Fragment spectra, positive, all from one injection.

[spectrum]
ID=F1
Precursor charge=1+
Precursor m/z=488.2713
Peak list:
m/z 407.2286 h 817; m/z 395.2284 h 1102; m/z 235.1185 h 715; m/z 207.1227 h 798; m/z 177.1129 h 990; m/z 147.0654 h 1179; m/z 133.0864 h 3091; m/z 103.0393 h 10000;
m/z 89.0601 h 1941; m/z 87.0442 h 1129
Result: Ion C20H42NO12+, likely [M+NH4]+ of C20H38O12; structure open. Likely class: Carboxylic acids and derivatives. (p = 0.91). Energy setting: 25.
Chance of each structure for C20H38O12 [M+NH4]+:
  COC(=O)CCOCCOCCOCCOCCOCCOCCOCCOCC(=O)O: 24%
  CC(=O)OCCOCCOCCOCCOCCOCCOCCOCCOCC(=O)O: 17%
  O=CCOCCOCCOCCOCCOCCOCCOCCOCCOCC(=O)O (in silico): 3%
  not listed: 56%
Peak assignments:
  407.2286 = C19H35O9+ loss of CH7NO3
  395.2284 = C18H35O9+ loss of C2H7NO3
  235.1185 = C10H19O6+
  207.1227 = C9H19O5+
  177.1129 = C8H17O4+
  147.0654 = C6H11O4+
  133.0864 = C6H13O3+
  103.0393 = C4H7O3+
  89.0601 = C4H9O2+
  87.0442 = C4H7O2+

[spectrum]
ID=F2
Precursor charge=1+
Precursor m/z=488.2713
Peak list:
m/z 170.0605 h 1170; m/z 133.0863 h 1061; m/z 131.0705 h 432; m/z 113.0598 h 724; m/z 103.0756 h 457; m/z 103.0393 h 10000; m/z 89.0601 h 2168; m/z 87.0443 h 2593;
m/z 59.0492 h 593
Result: Ion C20H42NO12+, likely [M+NH4]+ of C20H38O12; structure open. Likely class: Carboxylic acids and derivatives. (p = 0.95). Energy setting: 40.
Chance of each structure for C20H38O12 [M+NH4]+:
  COC(=O)CCOCCOCCOCCOCCOCCOCCOCCOCC(=O)O: 25%
  CC(=O)OCCOCCOCCOCCOCCOCCOCCOCCOCC(=O)O: 17%
  O=CCOCCOCCOCCOCCOCCOCCOCCOCCOCC(=O)O (in silico): 3%
  not listed: 55%
Peak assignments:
  170.0605 = C11H8NO+
  133.0863 = C6H13O3+
  131.0705 = C6H11O3+
  113.0598 = C6H9O2+
  103.0756 = C5H11O2+
  103.0393 = C4H7O3+
  89.0601 = C4H9O2+
  87.0443 = C4H7O2+
  59.0492 = C3H7O+

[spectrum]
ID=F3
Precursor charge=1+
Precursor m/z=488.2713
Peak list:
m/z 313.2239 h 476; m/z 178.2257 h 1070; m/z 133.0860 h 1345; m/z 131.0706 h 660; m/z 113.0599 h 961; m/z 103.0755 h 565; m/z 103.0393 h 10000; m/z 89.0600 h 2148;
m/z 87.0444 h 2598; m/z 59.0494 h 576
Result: Ion C20H42NO12+, likely [M+NH4]+ of C20H38O12; structure open. Likely class: Carboxylic acids and derivatives. (p = 0.94). Energy setting: 40.
Chance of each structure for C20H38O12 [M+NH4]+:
  COC(=O)CCOCCOCCOCCOCCOCCOCCOCCOCC(=O)O: 25%
  CC(=O)OCCOCCOCCOCCOCCOCCOCCOCCOCC(=O)O: 17%
  O=CCOCCOCCOCCOCCOCCOCCOCCOCCOCC(=O)O (in silico): 3%
  not listed: 55%
Peak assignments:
  133.0860 = C6H13O3+
  131.0706 = C6H11O3+
  113.0599 = C6H9O2+
  103.0755 = C5H11O2+
  103.0393 = C4H7O3+
  89.0600 = C4H9O2+
  87.0444 = C4H7O2+
  59.0494 = C3H7O+

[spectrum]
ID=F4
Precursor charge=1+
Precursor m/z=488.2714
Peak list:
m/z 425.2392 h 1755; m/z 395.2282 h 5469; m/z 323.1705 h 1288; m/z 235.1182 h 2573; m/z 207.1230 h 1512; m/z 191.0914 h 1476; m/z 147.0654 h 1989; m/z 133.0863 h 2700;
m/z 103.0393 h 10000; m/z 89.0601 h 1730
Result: Ion C20H42NO12+, likely [M+NH4]+ of C20H38O12; structure open. Likely class: Carboxylic acids and derivatives. (p = 0.96). Energy setting: 20.
Peak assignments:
  425.2392 = C19H37O10+ loss of CH5NO2
  395.2282 = C18H35O9+ loss of C2H7NO3
  323.1705 = C14H27O8+
  235.1182 = C10H19O6+
  207.1230 = C9H19O5+
  191.0914 = C8H15O5+
  147.0654 = C6H11O4+
  133.0863 = C6H13O3+
  103.0393 = C4H7O3+
  89.0601 = C4H9O2+

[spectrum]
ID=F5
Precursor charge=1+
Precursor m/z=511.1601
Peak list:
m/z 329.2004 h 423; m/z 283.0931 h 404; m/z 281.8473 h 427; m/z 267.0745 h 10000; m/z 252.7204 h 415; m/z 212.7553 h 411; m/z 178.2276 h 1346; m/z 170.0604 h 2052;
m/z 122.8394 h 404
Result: Composition C26H24N4NaO6+; not identified further. (p = 0.95). Energy setting: 20.
Peak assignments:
  283.0931 = C12H15N2O6+
  267.0745 = C13H12N2NaO3+
  170.0604 = C11H8NO+

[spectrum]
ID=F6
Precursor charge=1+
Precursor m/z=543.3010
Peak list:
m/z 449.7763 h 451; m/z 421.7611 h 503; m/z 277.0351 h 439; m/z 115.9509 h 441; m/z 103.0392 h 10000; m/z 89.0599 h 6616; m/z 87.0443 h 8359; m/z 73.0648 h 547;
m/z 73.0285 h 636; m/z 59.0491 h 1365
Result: Composition C24H47O13+; not identified further. (p = 0.97). Energy setting: 50.
Chance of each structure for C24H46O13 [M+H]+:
  CC(C)(C)OC(=O)COCCOCCOCCOCCOCCOCCOCCOCCOCC(=O)O: 13%
  not listed: 87%
Peak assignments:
  103.0392 = C4H7O3+
  89.0599 = C4H9O2+
  87.0443 = C4H7O2+
  73.0648 = C4H9O+
  73.0285 = C3H5O2+
  59.0491 = C3H7O+

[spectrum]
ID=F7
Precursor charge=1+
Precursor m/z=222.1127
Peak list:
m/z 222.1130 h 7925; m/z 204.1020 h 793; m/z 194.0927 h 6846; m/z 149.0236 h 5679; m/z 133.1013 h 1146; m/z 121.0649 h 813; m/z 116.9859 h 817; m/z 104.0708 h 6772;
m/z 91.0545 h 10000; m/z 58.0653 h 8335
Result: Ion C12H16NO3+, likely [M+H]+ of C12H15NO3; structure open. Likely class: Carboxylic acids and derivatives. (p = 0.93). Energy setting: 25.
Peak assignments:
  222.1130 = C12H16NO3+ (precursor)
  204.1020 = C12H14NO2+ loss of H2O
  149.0236 = C8H5O3+ loss of C4H11N
  133.1013 = C10H13+ loss of C2H3NO3
  121.0649 = C8H9O+
  104.0708 = C4H10NO2+
  91.0545 = C7H7+
  58.0653 = C3H8N+

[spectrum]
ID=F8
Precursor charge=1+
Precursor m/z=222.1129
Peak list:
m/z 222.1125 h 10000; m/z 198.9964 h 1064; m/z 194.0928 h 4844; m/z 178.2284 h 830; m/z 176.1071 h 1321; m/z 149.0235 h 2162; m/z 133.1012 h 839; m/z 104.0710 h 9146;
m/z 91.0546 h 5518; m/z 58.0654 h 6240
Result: Ion C12H16NO3+, likely [M+H]+ of C12H15NO3; structure open. (p = 0.94). Energy setting: 20.
Peak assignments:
  222.1125 = C12H16NO3+ (precursor)
  176.1071 = C11H14NO+ loss of CH2O2
  149.0235 = C8H5O3+ loss of C4H11N
  133.1012 = C10H13+ loss of C2H3NO3
  104.0710 = C4H10NO2+
  91.0546 = C7H7+
  58.0654 = C3H8N+

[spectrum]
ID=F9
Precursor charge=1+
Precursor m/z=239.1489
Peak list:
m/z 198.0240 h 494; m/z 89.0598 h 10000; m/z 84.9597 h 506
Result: Ion C10H23O6+, likely [M+H]+ of C10H22O6; structure open. (p = 0.95). Energy setting: 40.
Chance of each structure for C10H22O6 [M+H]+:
  pentaethylene glycol, OCCOCCOCCOCCOCCO: 43%
  not listed: 57%
Peak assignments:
  89.0598 = C4H9O2+

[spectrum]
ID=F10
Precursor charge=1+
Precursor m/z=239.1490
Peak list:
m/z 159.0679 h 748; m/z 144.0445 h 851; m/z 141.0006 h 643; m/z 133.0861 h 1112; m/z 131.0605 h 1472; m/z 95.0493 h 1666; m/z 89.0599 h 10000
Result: Ion C10H23O6+, likely [M+H]+ of C10H22O6; structure open. (p = 0.98). Energy setting: 30.
Chance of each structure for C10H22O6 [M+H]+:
  pentaethylene glycol, OCCOCCOCCOCCOCCO: 43%
  not listed: 57%
Peak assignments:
  133.0861 = C6H13O3+
  95.0493 = C6H7O+
  89.0599 = C4H9O2+

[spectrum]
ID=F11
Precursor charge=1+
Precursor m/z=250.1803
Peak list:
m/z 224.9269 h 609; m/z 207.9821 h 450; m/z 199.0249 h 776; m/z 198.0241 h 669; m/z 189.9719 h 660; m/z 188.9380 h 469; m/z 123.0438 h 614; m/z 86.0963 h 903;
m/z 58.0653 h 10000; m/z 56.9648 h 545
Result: Ion C15H24NO2+, likely [M+H]+ of C15H23NO2; structure open. (p = 0.93). Energy setting: 40.
Chance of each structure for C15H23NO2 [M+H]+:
  N,O-Desmethyltramadol, CN(C)CC1CCCCC1(O)c1cccc(O)c1: 44%
  COc1cccc(C2(O)CCCC2CN(C)C)c1: 3%
  not listed: 53%
Peak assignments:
  123.0438 = C7H7O2+
  86.0963 = C5H12N+
  58.0653 = C3H8N+

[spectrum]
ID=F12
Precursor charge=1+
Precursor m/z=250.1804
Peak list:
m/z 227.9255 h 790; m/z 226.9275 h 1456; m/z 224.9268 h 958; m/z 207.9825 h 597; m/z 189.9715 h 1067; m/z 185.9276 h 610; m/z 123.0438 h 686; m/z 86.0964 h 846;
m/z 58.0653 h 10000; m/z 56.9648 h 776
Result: Ion C15H24NO2+, likely [M+H]+ of C15H23NO2; structure open. (p = 0.93). Energy setting: 40.
Chance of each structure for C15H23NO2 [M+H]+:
  N,O-Desmethyltramadol, CN(C)CC1CCCCC1(O)c1cccc(O)c1: 44%
  COc1cccc(C2(O)CCCC2CN(C)C)c1: 3%
  not listed: 53%
Peak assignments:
  123.0438 = C7H7O2+
  86.0964 = C5H12N+
  58.0653 = C3H8N+

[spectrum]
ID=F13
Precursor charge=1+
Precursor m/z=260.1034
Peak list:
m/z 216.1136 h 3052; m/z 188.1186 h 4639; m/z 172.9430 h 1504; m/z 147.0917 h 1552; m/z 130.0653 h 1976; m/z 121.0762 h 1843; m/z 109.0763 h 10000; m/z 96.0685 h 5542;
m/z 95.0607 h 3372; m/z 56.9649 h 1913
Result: Ion C13H14N3O3+, likely [M+H]+ of C13H13N3O3; structure open. (p = 0.85). Energy setting: 40.
Peak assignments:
  216.1136 = C12H14N3O+ loss of CO2
  188.1186 = C11H14N3+ loss of C2O3
  147.0917 = C9H11N2+
  130.0653 = C9H8N+
  121.0762 = C7H9N2+
  109.0763 = C6H9N2+
  95.0607 = C5H7N2+

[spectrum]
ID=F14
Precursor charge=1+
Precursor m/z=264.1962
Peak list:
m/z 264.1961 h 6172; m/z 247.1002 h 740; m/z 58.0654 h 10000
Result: Composition C16H26NO2+; not identified further. (p = 0.93). Energy setting: 15.
Peak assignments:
  264.1961 = C16H26NO2+ (precursor)
  58.0654 = C3H8N+

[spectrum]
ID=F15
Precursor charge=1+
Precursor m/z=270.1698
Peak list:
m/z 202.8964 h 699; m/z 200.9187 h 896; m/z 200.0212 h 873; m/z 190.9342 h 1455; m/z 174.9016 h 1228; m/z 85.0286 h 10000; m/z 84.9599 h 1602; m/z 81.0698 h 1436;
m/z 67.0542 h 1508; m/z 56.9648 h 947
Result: Composition C14H24NO4+; not identified further. Likely class: Fatty Acyls. (p = 0.97). Energy setting: 50.
Peak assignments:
  85.0286 = C4H5O2+
  81.0698 = C6H9+
  67.0542 = C5H7+

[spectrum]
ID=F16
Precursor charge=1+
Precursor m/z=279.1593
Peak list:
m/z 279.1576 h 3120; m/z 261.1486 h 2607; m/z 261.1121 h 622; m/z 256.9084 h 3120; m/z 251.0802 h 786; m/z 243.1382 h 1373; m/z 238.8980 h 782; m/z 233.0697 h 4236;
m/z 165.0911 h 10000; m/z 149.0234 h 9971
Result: Ion C16H23O4+, likely [M+H]+ of C16H22O4; structure open. (p = 0.99). Energy setting: 15.
Peak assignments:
  279.1576 = C16H23O4+ (precursor)
  261.1486 = C16H21O3+ loss of H2O
  243.1382 = C16H19O2+ loss of 2 H2O
  165.0911 = C10H13O2+
  149.0234 = C8H5O3+

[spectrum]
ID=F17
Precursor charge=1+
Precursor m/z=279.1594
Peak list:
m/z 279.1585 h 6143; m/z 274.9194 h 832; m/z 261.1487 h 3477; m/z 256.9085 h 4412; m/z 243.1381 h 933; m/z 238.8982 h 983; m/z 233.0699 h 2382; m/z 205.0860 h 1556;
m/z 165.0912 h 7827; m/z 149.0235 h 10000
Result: Ion C16H23O4+, likely [M+H]+ of C16H22O4; structure open. (p = 0.99). Energy setting: 10.
Peak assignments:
  279.1585 = C16H23O4+ (precursor)
  261.1487 = C16H21O3+ loss of H2O
  243.1381 = C16H19O2+ loss of 2 H2O
  205.0860 = C12H13O3+ loss of C4H10O
  165.0912 = C10H13O2+
  149.0235 = C8H5O3+

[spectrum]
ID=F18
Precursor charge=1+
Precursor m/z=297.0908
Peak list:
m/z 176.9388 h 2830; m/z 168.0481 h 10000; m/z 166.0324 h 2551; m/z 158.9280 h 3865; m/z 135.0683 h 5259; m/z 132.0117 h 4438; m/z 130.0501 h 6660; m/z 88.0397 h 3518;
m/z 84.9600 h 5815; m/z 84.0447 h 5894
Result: Composition C13H17N2O4S+; not identified further. Likely class: Carboxylic acids and derivatives. (p = 0.98). Energy setting: 40.
Peak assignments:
  168.0481 = C8H10NOS+
  166.0324 = C8H8NOS+
  135.0683 = C8H9NO+•
  132.0117 = C4H6NO2S+
  130.0501 = C5H8NO3+
  88.0397 = C3H6NO2+
  84.0447 = C4H6NO+

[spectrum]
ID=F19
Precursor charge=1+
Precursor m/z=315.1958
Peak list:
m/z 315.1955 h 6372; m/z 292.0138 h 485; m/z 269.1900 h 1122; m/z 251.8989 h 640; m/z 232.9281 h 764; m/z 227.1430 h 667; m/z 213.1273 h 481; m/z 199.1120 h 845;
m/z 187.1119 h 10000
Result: Composition C20H27O3+; not identified further. Likely class: Prenol lipids. Possibly formed in the source. (p = 0.99). Energy setting: 25.
Peak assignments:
  315.1955 = C20H27O3+ (precursor)
  269.1900 = C19H25O+ loss of CH2O2
  227.1430 = C16H19O+ loss of C4H8O2
  213.1273 = C15H17O+
  199.1120 = C14H15O+
  187.1119 = C13H15O+

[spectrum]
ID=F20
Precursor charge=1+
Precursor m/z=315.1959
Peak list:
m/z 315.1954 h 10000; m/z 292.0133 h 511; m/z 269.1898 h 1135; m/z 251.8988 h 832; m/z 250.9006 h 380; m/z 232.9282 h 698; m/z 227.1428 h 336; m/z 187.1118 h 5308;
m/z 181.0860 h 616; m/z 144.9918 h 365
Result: Composition C20H27O3+; not identified further. Likely class: Prenol lipids. Possibly formed in the source. (p = 0.99). Energy setting: 20.
Peak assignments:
  315.1954 = C20H27O3+ (precursor)
  269.1898 = C19H25O+ loss of CH2O2
  227.1428 = C16H19O+ loss of C4H8O2
  187.1118 = C13H15O+
  181.0860 = C10H13O3+

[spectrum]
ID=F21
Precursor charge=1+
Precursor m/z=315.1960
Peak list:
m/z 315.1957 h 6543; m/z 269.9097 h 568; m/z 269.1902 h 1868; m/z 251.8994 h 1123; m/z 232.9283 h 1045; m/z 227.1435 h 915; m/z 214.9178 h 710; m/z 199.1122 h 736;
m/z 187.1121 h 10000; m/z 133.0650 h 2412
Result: Composition C20H27O3+; not identified further. Likely class: Prenol lipids. Possibly formed in the source. (p = 0.99). Energy setting: 25.
Peak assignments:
  315.1957 = C20H27O3+ (precursor)
  269.1902 = C19H25O+ loss of CH2O2
  227.1435 = C16H19O+ loss of C4H8O2
  199.1122 = C14H15O+
  187.1121 = C13H15O+
  133.0650 = C9H9O+

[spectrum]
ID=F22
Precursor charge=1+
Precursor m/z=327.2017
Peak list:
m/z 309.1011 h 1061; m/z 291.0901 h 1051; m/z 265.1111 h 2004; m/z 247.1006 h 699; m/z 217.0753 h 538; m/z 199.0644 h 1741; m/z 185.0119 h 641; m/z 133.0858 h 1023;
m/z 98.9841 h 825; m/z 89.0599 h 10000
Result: [M+H]+ of C14H30O8: heptaethylene glycol, OCCOCCOCCOCCOCCOCCOCCO. Likely class: Organooxygen compounds. (p = 1.00). Energy setting: 40.
Chance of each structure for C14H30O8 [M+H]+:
  heptaethylene glycol, OCCOCCOCCOCCOCCOCCOCCO: 100%
  not listed: 0%
Peak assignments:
  133.0858 = C6H13O3+ (*CCOCCOCCO)
  89.0599 = C4H9O2+ (*CCOCCO)

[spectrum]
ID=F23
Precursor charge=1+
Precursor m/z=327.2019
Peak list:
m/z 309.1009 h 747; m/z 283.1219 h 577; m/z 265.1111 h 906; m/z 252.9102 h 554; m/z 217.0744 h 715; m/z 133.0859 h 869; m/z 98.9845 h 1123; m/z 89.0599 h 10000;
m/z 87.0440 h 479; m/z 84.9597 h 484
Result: [M+H]+ of C14H30O8: heptaethylene glycol, OCCOCCOCCOCCOCCOCCOCCO. Likely class: Organooxygen compounds. (p = 0.94). Energy setting: 40.
Chance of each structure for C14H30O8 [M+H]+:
  heptaethylene glycol, OCCOCCOCCOCCOCCOCCOCCO: 94%
  not listed: 6%
Peak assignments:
  133.0859 = C6H13O3+ (*CCOCCOCCO)
  89.0599 = C4H9O2+ (*CCOCCO)
  87.0440 = C4H7O2+

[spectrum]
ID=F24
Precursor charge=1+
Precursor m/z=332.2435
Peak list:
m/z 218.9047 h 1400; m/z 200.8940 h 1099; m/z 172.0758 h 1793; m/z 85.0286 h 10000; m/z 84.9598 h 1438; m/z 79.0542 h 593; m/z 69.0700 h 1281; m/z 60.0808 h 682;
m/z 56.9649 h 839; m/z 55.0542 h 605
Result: Level 3: CAR 10:0;O | C17H33NO5 | [M+H]+. Energy setting: 60.
Peak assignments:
  85.0286 = C4H5O2+
  79.0542 = C6H7+
  69.0700 = C5H9+
  60.0808 = C3H10N+
  55.0542 = C4H7+

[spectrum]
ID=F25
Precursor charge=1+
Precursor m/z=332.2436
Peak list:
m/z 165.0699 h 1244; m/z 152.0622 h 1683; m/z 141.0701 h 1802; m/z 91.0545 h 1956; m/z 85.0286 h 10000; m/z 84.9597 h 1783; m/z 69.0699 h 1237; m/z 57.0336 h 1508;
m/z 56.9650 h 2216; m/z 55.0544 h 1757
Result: Level 3: CAR 10:0;O | C17H33NO5 | [M+H]+. The places of the oxygens and of any double bond are not determined. Energy setting: 80.
Peak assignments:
  141.0701 = C11H9+
  91.0545 = C7H7+
  85.0286 = C4H5O2+
  69.0699 = C5H9+
  57.0336 = C3H5O+
  55.0544 = C4H7+

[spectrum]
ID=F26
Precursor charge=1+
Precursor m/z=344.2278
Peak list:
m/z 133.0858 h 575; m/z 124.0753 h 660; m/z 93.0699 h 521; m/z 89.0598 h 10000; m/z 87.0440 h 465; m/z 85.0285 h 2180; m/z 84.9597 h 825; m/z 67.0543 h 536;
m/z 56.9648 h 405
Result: [M+NH4]+ of C14H30O8: heptaethylene glycol, OCCOCCOCCOCCOCCOCCOCCO. Likely class: Organooxygen compounds. (p = 0.92). Energy setting: 50.
Chance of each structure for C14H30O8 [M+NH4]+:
  heptaethylene glycol, OCCOCCOCCOCCOCCOCCOCCO: 92%
  not listed: 8%
Peak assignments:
  133.0858 = C6H13O3+ (*CCOCCOCCO)
  93.0699 = C7H9+
  89.0598 = C4H9O2+ (*CCOCCO)
  87.0440 = C4H7O2+
  85.0285 = C4H5O2+
  67.0543 = C5H7+

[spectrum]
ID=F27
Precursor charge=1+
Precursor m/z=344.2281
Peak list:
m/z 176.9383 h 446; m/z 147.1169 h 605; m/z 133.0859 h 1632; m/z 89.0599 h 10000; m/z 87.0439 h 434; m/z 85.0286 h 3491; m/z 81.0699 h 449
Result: [M+NH4]+ of C14H30O8: heptaethylene glycol, OCCOCCOCCOCCOCCOCCOCCO. Likely class: Organooxygen compounds. (p = 0.93). Energy setting: 40.
Chance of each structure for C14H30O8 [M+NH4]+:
  heptaethylene glycol, OCCOCCOCCOCCOCCOCCOCCO: 93%
  not listed: 7%
Peak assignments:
  147.1169 = C11H15+
  133.0859 = C6H13O3+ (*CCOCCOCCO)
  89.0599 = C4H9O2+ (*CCOCCO)
  87.0439 = C4H7O2+
  85.0286 = C4H5O2+
  81.0699 = C6H9+

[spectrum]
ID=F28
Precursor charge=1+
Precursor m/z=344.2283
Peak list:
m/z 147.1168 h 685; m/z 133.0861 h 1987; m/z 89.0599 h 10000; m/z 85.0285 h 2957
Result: [M+NH4]+ of C14H30O8: heptaethylene glycol, OCCOCCOCCOCCOCCOCCOCCO. Likely class: Organooxygen compounds. (p = 0.93). Energy setting: 40.
Chance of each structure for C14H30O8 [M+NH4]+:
  heptaethylene glycol, OCCOCCOCCOCCOCCOCCOCCO: 93%
  not listed: 7%
Peak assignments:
  147.1168 = C11H15+
  133.0861 = C6H13O3+ (*CCOCCOCCO)
  89.0599 = C4H9O2+ (*CCOCCO)
  85.0285 = C4H5O2+

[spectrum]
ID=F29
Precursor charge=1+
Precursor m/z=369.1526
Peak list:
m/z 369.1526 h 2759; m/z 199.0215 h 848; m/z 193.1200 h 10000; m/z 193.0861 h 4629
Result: Ion C16H26NaO8+, likely [M+Na]+ of C16H26O8; structure open. (p = 0.96). Energy setting: 20.
Peak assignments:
  369.1526 = C16H26NaO8+ (precursor)
  199.0215 = C6H8NaO6+
  193.1200 = C10H18NaO2+
  193.0861 = C11H13O3+

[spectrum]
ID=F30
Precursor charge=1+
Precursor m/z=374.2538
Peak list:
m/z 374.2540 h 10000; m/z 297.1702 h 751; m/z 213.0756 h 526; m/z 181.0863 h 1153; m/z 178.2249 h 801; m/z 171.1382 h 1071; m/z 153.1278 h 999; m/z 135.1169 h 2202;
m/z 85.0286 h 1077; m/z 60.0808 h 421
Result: acylcarnitine; CAR 12:1;O2; C19H35NO6; [M+H]+. The places of the oxygens and of any double bond are not determined. Energy setting: 25.
Peak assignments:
  374.2540 = C19H36NO6+ (precursor)
  297.1702 = C16H25O5+ loss of C3H11NO
  181.0863 = C10H13O3+
  171.1382 = C10H19O2+
  153.1278 = C10H17O+
  135.1169 = C10H15+
  85.0286 = C4H5O2+
  60.0808 = C3H10N+

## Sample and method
Organism listed for the study: Homo sapiens
Title: Recurrent unidentified spectra of human urine (consensus spectra)
